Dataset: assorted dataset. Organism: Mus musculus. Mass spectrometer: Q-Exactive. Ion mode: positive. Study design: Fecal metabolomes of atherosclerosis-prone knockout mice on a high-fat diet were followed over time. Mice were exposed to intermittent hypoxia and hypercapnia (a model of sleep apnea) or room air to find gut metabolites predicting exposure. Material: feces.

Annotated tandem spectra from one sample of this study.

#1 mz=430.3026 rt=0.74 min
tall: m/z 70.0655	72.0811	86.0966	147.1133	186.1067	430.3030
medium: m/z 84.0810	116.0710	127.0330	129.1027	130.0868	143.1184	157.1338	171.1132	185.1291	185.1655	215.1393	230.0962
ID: Ion C20H40N5O5+, likely [M+H]+ of C20H39N5O5; structure open.
Peak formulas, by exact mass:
70.0655: C4H8N+
72.0811: C4H10N+
84.0810: C5H10N+
86.0966: C5H12N+
116.0710: C5H10NO2+
129.1027: C6H13N2O+
130.0868: C6H12NO2+
143.1184: C7H15N2O+
147.1133: C6H15N2O2+
157.1338: C8H17N2O+
171.1132: C8H15N2O2+
185.1291: C9H17N2O2+
185.1655: C10H21N2O+
215.1393: C10H19N2O3+
230.0962: C17H12N+
430.3030: precursor

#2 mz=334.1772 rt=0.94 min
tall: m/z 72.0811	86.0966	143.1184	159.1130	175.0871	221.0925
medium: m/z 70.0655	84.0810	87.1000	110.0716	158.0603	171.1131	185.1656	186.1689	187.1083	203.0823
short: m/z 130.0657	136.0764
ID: The ion is C17H24N3O4+. Another ion of the same compound would help confirm this.
Peak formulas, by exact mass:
70.0655: C4H8N+
72.0811: C4H10N+
84.0810: C5H10N+
86.0966: C5H12N+
110.0716: C5H8N3+
130.0657: C9H8N+
136.0764: C8H10NO+
143.1184: C7H15N2O+
158.0603: C10H8NO+
159.1130: C7H15N2O2+
171.1131: C8H15N2O2+
175.0871: C10H11N2O+
187.1083: C8H15N2O3+
203.0823: C11H11N2O2+
221.0925: C11H13N2O3+

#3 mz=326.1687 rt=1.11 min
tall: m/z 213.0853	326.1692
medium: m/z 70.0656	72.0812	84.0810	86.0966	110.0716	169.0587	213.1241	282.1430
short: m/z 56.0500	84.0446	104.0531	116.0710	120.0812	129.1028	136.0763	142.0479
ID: Ion C13H25N3NaO5+, likely [M+Na]+ of C13H25N3O5; structure open.
Peak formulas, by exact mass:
56.0500: C3H6N+
70.0656: C4H8N+
72.0812: C4H10N+
84.0446: C4H6NO+
84.0810: C5H10N+
86.0966: C5H12N+
110.0716: C5H8N3+
116.0710: C5H10NO2+
120.0812: C8H10N+
129.1028: C6H13N2O+
136.0763: C8H10NO+
142.0479: C4H9NNaO3+
169.0587: C5H10N2NaO3+
213.0853: C7H14N2NaO4+
213.1241: C10H17N2O3+
282.1430: C11H21N3NaO4+ (loss of C2H4O)
326.1692: precursor

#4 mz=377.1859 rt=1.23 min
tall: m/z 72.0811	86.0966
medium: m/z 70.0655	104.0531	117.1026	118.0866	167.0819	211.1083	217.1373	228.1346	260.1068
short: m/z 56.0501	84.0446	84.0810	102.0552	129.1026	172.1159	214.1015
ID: Ion C15H29N4O5S+, likely [M+H]+ of C15H28N4O5S; structure open.
Peak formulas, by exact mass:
56.0501: C3H6N+
70.0655: C4H8N+
72.0811: C4H10N+
84.0446: C4H6NO+
84.0810: C5H10N+
86.0966: C5H12N+
102.0552: C4H8NO2+
104.0531: C4H10NS+
117.1026: C5H13N2O+
118.0866: C5H12NO2+
129.1026: C6H13N2O+
167.0819: C8H11N2O2+
172.1159: C9H18NS+
211.1083: C10H15N2O3+
214.1015: C9H16N3OS+
217.1373: C10H21N2OS+
228.1346: C10H18N3O3+
260.1068: C10H18N3O3S+

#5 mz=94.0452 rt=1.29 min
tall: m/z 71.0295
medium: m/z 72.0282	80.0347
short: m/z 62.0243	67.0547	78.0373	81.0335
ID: No confident match or formula.

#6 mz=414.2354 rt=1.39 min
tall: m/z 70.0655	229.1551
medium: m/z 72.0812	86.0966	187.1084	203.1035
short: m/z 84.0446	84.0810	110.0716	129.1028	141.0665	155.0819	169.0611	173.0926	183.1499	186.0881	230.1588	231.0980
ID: Ion C18H32N5O6+, likely [M+H]+ of C18H31N5O6; structure open.
Peak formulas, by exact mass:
70.0655: C4H8N+
72.0812: C4H10N+
84.0446: C4H6NO+
84.0810: C5H10N+
86.0966: C5H12N+
110.0716: C5H8N3+
129.1028: C6H13N2O+
141.0665: C6H9N2O2+
155.0819: C7H11N2O2+
169.0611: C7H9N2O3+
173.0926: C7H13N2O3+
183.1499: C10H19N2O+
186.0881: C7H12N3O3+
187.1084: C8H15N2O3+
203.1035: C8H15N2O4+
229.1551: C11H21N2O3+
231.0980: C9H15N2O5+

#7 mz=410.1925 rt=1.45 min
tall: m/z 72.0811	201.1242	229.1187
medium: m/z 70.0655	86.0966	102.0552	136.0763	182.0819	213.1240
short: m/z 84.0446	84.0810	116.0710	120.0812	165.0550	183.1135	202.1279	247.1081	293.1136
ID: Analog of Glu-Val-Phe (CC(C)C(NC(=O)C(N)CCC(=O)O)C(=O)NC(Cc1ccccc1)C(=O)O); mass difference +15.9949, +O. Formula C19H27N3O7, [M+H]+. The formula is firmer than the structure.
Peak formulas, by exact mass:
70.0655: C4H8N+
72.0811: C4H10N+
84.0446: C4H6NO+
84.0810: C5H10N+
86.0966: C5H12N+
102.0552: C4H8NO2+
116.0710: C5H10NO2+
120.0812: C8H10N+
136.0763: C8H10NO+
165.0550: C9H9O3+
182.0819: C9H12NO3+
183.1135: C9H15N2O2+
201.1242: C9H17N2O3+
213.1240: C10H17N2O3+
229.1187: C10H17N2O4+

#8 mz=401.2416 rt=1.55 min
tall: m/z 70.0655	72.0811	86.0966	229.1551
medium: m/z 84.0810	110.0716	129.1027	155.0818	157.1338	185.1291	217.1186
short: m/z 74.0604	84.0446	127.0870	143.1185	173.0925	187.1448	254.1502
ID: Ion C18H33N4O6+, likely [M+H]+ of C18H32N4O6; structure open.
Peak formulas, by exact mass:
70.0655: C4H8N+
72.0811: C4H10N+
74.0604: C3H8NO+
84.0446: C4H6NO+
84.0810: C5H10N+
86.0966: C5H12N+
110.0716: C5H8N3+
127.0870: C6H11N2O+
129.1027: C6H13N2O+
143.1185: C7H15N2O+
155.0818: C7H11N2O2+
157.1338: C8H17N2O+
173.0925: C7H13N2O3+
185.1291: C9H17N2O2+
187.1448: C9H19N2O2+
217.1186: C9H17N2O4+
229.1551: C11H21N2O3+
254.1502: C12H20N3O3+

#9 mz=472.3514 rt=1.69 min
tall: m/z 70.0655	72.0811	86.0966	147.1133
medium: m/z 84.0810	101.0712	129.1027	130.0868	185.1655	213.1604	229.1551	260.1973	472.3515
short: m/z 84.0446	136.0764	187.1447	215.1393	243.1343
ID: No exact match. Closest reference: leucylvalyllysine, CC(C)CC(N)C(=O)NC(C(=O)NC(CCCCN)C(=O)O)C(C)C ([M+H]+ 359.2653), shifted by +113.0841 (+C6H11NO). So [M+H]+ of C23H45N5O5. Likely change: a leucine or isoleucine residue added. The link is tentative.
Peak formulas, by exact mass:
70.0655: C4H8N+
72.0811: C4H10N+
84.0446: C4H6NO+
84.0810: C5H10N+
86.0966: C5H12N+
101.0712: C4H9N2O+
129.1027: C6H13N2O+
130.0868: C6H12NO2+
147.1133: C6H15N2O2+
185.1655: C10H21N2O+
213.1604: C11H21N2O2+
215.1393: C10H19N2O3+
229.1551: C11H21N2O3+
243.1343: C11H19N2O4+
260.1973: C12H26N3O3+
472.3515: precursor

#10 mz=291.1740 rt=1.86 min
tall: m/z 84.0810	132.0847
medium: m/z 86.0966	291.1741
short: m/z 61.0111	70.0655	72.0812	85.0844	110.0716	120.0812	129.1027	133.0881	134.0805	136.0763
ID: Level 3: related to the [M+H]+ ion of Met-Leu, CSCCC(N)C(=O)NC(CC(C)C)C(=O)O, with +C2H4 (+28.0313 Da). So [M+H]+ of C13H26N2O3S. Treat the relationship as a lead only.
Peak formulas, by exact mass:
61.0111: C2H5S+
70.0655: C4H8N+
84.0810: C5H10N+
86.0966: C5H12N+
120.0812: C8H10N+
132.0847: C6H14NS+
291.1741: precursor

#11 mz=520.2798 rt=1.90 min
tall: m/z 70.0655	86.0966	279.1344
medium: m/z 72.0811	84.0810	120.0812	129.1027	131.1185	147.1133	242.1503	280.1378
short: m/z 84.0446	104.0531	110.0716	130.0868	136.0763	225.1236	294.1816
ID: Ion C25H38N5O7+, likely [M+H]+ of C25H37N5O7; structure open.
Chance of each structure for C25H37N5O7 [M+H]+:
CC(C)CC(N)C(=O)NC(CCC(N)=O)C(=O)N1CCCC1C(=O)NC(Cc1ccc(O)cc1)C(=O)O (in silico) (17%)
something else (83%)
Peak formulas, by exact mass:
70.0655: C4H8N+
72.0811: C4H10N+
84.0446: C4H6NO+
84.0810: C5H10N+
86.0966: C5H12N+
110.0716: C5H8N3+
120.0812: C8H10N+
129.1027: C6H13N2O+
130.0868: C6H12NO2+
131.1185: C6H15N2O+
136.0763: C8H10NO+
147.1133: C6H15N2O2+
225.1236: C11H17N2O3+
242.1503: C11H20N3O3+
279.1344: C14H19N2O4+
294.1816: C15H24N3O3+

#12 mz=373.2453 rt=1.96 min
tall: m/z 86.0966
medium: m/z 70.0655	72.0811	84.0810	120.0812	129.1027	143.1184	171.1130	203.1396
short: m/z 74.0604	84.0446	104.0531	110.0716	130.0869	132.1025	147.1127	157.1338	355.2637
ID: Ion C17H33N4O5+, likely [M+H]+ of C17H32N4O5; structure open.
Peak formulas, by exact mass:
70.0655: C4H8N+
72.0811: C4H10N+
74.0604: C3H8NO+
84.0446: C4H6NO+
84.0810: C5H10N+
86.0966: C5H12N+
110.0716: C5H8N3+
120.0812: C8H10N+
129.1027: C6H13N2O+
130.0869: C6H12NO2+
132.1025: C6H14NO2+
143.1184: C7H15N2O+
147.1127: C6H15N2O2+
157.1338: C8H17N2O+
171.1130: C8H15N2O2+
203.1396: C9H19N2O3+

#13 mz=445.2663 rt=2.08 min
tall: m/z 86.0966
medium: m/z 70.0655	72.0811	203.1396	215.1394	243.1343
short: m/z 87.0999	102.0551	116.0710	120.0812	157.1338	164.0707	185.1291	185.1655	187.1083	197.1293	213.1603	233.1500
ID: Ion C20H37N4O7+, likely [M+H]+ of C20H36N4O7; structure open.
Chance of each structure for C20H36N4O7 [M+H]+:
CCC(C)C(NC(=O)C(C)NC(=O)C(CCC(=O)O)NC(=O)C(N)CC(C)C)C(=O)O (in silico) (10%)
something else (90%)
Peak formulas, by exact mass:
70.0655: C4H8N+
72.0811: C4H10N+
86.0966: C5H12N+
102.0551: C4H8NO2+
116.0710: C5H10NO2+
120.0812: C8H10N+
157.1338: C8H17N2O+
185.1291: C9H17N2O2+
185.1655: C10H21N2O+
187.1083: C8H15N2O3+
197.1293: C10H17N2O2+
203.1396: C9H19N2O3+
213.1603: C11H21N2O2+
215.1394: C10H19N2O3+
243.1343: C11H19N2O4+

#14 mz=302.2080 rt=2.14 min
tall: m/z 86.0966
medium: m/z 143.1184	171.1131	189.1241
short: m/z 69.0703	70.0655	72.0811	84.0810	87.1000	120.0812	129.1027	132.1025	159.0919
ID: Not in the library, but it fragments like Leucylvaline (CC(C)CC(N)C(=O)NC(C(=O)O)C(C)C) offset by +71.0371 = +C3H5NO. Likely C14H27N3O4, observed as [M+H]+. The scaffold is a hypothesis.
Peak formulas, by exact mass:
69.0703: C5H9+
70.0655: C4H8N+
72.0811: C4H10N+
86.0966: C5H12N+
132.1025: C6H14NO2+
143.1184: C7H15N2O+
189.1241: C8H17N2O3+

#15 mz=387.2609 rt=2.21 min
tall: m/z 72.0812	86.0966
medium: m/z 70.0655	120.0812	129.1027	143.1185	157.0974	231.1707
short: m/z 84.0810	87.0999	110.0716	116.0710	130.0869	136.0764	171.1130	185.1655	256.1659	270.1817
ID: Ion C18H35N4O5+, likely [M+H]+ of C18H34N4O5; structure open.
Peak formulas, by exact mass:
70.0655: C4H8N+
72.0812: C4H10N+
84.0810: C5H10N+
86.0966: C5H12N+
110.0716: C5H8N3+
116.0710: C5H10NO2+
120.0812: C8H10N+
129.1027: C6H13N2O+
136.0764: C8H10NO+
143.1185: C7H15N2O+
157.0974: C7H13N2O2+
171.1130: C8H15N2O2+
185.1655: C10H21N2O+
231.1707: C11H23N2O3+
270.1817: C13H24N3O3+

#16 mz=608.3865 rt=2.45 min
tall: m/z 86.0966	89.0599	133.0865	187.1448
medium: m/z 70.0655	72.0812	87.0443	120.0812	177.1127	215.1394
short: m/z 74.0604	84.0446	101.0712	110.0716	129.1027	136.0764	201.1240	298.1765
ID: The ion is C26H58NO14+.
Peak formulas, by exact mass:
87.0443: C4H7O2+
89.0599: C4H9O2+
133.0865: C6H13O3+
177.1127: C8H17O4+

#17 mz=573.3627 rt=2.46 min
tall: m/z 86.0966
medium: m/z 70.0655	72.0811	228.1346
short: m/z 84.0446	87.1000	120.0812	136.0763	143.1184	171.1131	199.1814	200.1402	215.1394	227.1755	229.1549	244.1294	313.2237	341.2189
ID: Ion C26H49N6O8+, likely [M+H]+ of C26H48N6O8; structure open.
Peak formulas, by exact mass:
70.0655: C4H8N+
72.0811: C4H10N+
86.0966: C5H12N+
120.0812: C8H10N+
136.0763: C8H10NO+
143.1184: C7H15N2O+
199.1814: C11H23N2O+
200.1402: C9H18N3O2+
215.1394: C10H19N2O3+
227.1755: C12H23N2O2+
228.1346: C10H18N3O3+
244.1294: C10H18N3O4+
313.2237: C15H29N4O3+

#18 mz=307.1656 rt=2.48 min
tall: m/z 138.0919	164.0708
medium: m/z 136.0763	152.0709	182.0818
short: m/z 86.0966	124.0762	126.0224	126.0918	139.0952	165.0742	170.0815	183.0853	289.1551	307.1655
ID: The ion is C16H23N2O4+.
Peak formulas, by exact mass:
126.0918: C7H12NO+
136.0763: C8H10NO+
138.0919: C8H12NO+
152.0709: C8H10NO2+
164.0708: C9H10NO2+
170.0815: C8H12NO3+
182.0818: C9H12NO3+
307.1655: precursor

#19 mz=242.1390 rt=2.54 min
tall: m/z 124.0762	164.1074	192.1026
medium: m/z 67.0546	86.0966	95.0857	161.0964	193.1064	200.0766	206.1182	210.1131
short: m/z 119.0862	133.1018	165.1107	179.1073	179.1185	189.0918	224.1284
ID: Ion C12H20NO4+, likely [M+H]+ of C12H19NO4; structure open.
Peak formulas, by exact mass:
67.0546: C5H7+
86.0966: C5H12N+
95.0857: C7H11+
119.0862: C9H11+
124.0762: C7H10NO+
133.1018: C10H13+
161.0964: C11H13O+ (loss of CH7NO3)
164.1074: C10H14NO+ (loss of C2H6O3)
179.1073: C11H15O2+ (loss of CH5NO2)
189.0918: C12H13O2+ (loss of 2 H2O + NH3)
192.1026: C11H14NO2+ (loss of CH6O2)
206.1182: C12H16NO2+ (loss of 2 H2O)
210.1131: C11H16NO3+ (loss of CH4O)
224.1284: C12H18NO3+ (loss of H2O)

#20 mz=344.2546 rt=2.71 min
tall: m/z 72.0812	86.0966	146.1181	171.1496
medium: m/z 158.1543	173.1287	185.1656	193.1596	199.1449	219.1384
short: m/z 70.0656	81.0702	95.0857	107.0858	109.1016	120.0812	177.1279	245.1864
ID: Ion C17H34N3O4+, likely [M+H]+ of C17H33N3O4; structure open. Likely class: Polypeptides.
Chance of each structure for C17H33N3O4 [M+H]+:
CCC(C)C(NC(=O)C(NC(=O)C(N)C(C)C)C(C)C)C(=O)OC (in silico) (10%)
something else (90%)
Peak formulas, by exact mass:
70.0656: C4H8N+
72.0812: C4H10N+
81.0702: C6H9+
86.0966: C5H12N+
95.0857: C7H11+
107.0858: C8H11+
109.1016: C8H13+
120.0812: C8H10N+
146.1181: C7H16NO2+
158.1543: C9H20NO+
171.1496: C9H19N2O+
173.1287: C8H17N2O2+
177.1279: C12H17O+
185.1656: C10H21N2O+
193.1596: C13H21O+
199.1449: C10H19N2O2+
219.1384: C14H19O2+
245.1864: C12H25N2O3+ (loss of C5H9NO)

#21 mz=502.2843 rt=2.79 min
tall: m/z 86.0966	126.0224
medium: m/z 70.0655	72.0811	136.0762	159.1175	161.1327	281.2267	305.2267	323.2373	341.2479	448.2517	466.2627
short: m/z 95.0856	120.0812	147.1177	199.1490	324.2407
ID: Ion C25H44NO7S+, likely [M+H]+ of C25H43NO7S; structure open.
Chance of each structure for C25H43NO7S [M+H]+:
CC(CC(=O)NCCS(=O)(=O)O)C1CCC2C3C(O)C(O)C4CC(O)CCC4(C)C3CCC12C (in silico) (13%)
CC(CC(=O)NCCS(=O)(=O)O)C1CCC2C3C(O)CC4CC(O)CCC4(C)C3CC(O)C12C (6%)
CC12CCC(O)CC1CC(O)C1C2CCC2(C)C(C(CO)CC(=O)NCCS(=O)(=O)O)CCC12 (in silico) (3%)
something else (78%)
Peak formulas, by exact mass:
70.0655: C4H8N+
72.0811: C4H10N+
86.0966: C5H12N+
95.0856: C7H11+
120.0812: C8H10N+
126.0224: C2H8NO3S+
136.0762: C8H10NO+
147.1177: C11H15+
159.1175: C12H15+
161.1327: C12H17+
199.1490: C15H19+
305.2267: C23H29+
323.2373: C23H31O+
341.2479: C23H33O2+
448.2517: C25H38NO4S+ (loss of 3 H2O)
466.2627: C25H40NO5S+ (loss of 2 H2O)

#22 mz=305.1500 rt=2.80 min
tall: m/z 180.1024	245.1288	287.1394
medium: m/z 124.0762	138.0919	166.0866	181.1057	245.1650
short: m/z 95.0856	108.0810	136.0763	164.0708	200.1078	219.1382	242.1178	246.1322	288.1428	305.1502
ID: Ion C16H21N2O4+, likely [M+H]+ of C16H20N2O4; structure open.
Chance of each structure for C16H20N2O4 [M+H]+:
CCC1=C(C=C2NC(=O)C(CCC(=O)O)=C2C)NC(=O)C1C (6%)
CCC1C(=O)NC(C=C2NC(=O)C(CCC(=O)O)=C2C)=C1C (4%)
something else (90%)
Peak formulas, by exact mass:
95.0856: C7H11+
108.0810: C7H10N+
124.0762: C7H10NO+
136.0763: C8H10NO+
138.0919: C8H12NO+
164.0708: C9H10NO2+
166.0866: C9H12NO2+
180.1024: C10H14NO2+
200.1078: C13H14NO+
219.1382: C14H19O2+ (loss of C2H2N2O2)
242.1178: C15H16NO2+ (loss of CH5NO2)
245.1288: C14H17N2O2+ (loss of C2H4O2)
287.1394: C16H19N2O3+ (loss of H2O)
305.1502: precursor

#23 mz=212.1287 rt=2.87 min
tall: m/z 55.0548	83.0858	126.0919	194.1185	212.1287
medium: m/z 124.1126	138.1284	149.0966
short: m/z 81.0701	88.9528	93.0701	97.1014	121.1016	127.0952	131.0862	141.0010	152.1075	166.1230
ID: The ion is C11H18NO3+.
Peak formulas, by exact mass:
55.0548: C4H7+
81.0701: C6H9+
83.0858: C6H11+
93.0701: C7H9+
97.1014: C7H13+
121.1016: C9H13+ (loss of C2H5NO3)
124.1126: C8H14N+ (loss of C3H4O3)
126.0919: C7H12NO+ (loss of C4H6O2)
131.0862: C10H11+ (loss of CH7NO3)
138.1284: C9H16N+ (loss of C2H2O3)
149.0966: C10H13O+ (loss of CH5NO2)
152.1075: C9H14NO+ (loss of C2H4O2)
166.1230: C10H16NO+ (loss of CH2O2)
194.1185: C11H16NO2+ (loss of H2O)
212.1287: precursor

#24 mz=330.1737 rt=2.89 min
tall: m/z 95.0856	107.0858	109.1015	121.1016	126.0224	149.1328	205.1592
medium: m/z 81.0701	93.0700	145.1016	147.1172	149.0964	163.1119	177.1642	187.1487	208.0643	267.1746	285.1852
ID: Level 4: C16H27NO4S | [M+H]+.
Peak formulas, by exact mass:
81.0701: C6H9+
93.0700: C7H9+
95.0856: C7H11+
107.0858: C8H11+
109.1015: C8H13+
121.1016: C9H13+
126.0224: C2H8NO3S+
145.1016: C11H13+
147.1172: C11H15+
149.0964: C10H13O+
149.1328: C11H17+
163.1119: C11H15O+
177.1642: C13H21+
187.1487: C14H19+
205.1592: C14H21O+
208.0643: C7H14NO4S+

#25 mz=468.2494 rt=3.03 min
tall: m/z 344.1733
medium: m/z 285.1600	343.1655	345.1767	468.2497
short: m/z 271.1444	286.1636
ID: Not annotated.

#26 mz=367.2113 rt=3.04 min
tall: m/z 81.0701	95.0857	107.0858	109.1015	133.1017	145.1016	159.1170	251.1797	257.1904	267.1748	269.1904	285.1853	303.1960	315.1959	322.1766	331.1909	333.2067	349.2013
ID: The ion is C20H31O6+.
Peak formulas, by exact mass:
81.0701: C6H9+
95.0857: C7H11+
107.0858: C8H11+
109.1015: C8H13+
133.1017: C10H13+
145.1016: C11H13+
159.1170: C12H15+
251.1797: C19H23+
257.1904: C18H25O+
267.1748: C19H23O+
269.1904: C19H25O+ (loss of CH6O5)
285.1853: C19H25O2+ (loss of CH6O4)
303.1960: C19H27O3+ (loss of CH2O2 + H2O)
331.1909: C20H27O4+ (loss of 2 H2O)
349.2013: C20H29O5+ (loss of H2O)

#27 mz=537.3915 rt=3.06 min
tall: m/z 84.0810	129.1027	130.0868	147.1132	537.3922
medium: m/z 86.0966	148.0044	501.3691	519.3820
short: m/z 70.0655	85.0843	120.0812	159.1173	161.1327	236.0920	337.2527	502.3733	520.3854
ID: Ion C30H53N2O6+, likely [M+H]+ of C30H52N2O6; structure open.
Chance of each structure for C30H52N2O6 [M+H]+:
Lys-bMCA, CC(CCC(=O)NC(CCCCN)C(=O)O)C1CCC2C3C(O)C(O)C4CC(O)CCC4(C)C3CCC12C (in silico) (7%)
Lys-CA, CC(CCC(=O)NC(CCCCN)C(=O)O)C1CCC2C3C(O)CC4CC(O)CCC4(C)C3CC(O)C12C (5%)
something else (88%)
Peak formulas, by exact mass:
70.0655: C4H8N+
84.0810: C5H10N+
86.0966: C5H12N+
120.0812: C8H10N+
129.1027: C6H13N2O+
130.0868: C6H12NO2+
147.1132: C6H15N2O2+
159.1173: C12H15+
161.1327: C12H17+
236.0920: C12H14NO4+
501.3691: C30H49N2O4+ (loss of 2 H2O)
519.3820: C30H51N2O5+ (loss of H2O)
537.3922: precursor

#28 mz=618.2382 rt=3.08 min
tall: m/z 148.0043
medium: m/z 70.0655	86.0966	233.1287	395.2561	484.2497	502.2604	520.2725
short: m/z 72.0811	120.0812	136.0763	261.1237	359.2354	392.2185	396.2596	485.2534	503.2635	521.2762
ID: Ion C26H45NNaO10S2+, likely [M+Na]+ of C26H45NO10S2; structure open.
Peak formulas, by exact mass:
70.0655: C4H8N+
86.0966: C5H12N+
136.0763: C8H10NO+
148.0043: C2H7NNaO3S+
520.2725: C26H43NNaO6S+ (loss of H2O4S)

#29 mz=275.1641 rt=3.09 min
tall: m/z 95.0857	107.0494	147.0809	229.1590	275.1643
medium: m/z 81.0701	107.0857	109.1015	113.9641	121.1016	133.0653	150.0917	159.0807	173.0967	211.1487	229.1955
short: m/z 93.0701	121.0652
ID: The ion is C17H23O3+.
Peak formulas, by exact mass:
81.0701: C6H9+
93.0701: C7H9+
95.0857: C7H11+
107.0494: C7H7O+
107.0857: C8H11+
109.1015: C8H13+
121.0652: C8H9O+
121.1016: C9H13+
133.0653: C9H9O+
147.0809: C10H11O+
159.0807: C11H11O+
173.0967: C12H13O+
211.1487: C16H19+ (loss of CH2O2 + H2O)
229.1590: C16H21O+ (loss of CH2O2)
275.1643: precursor
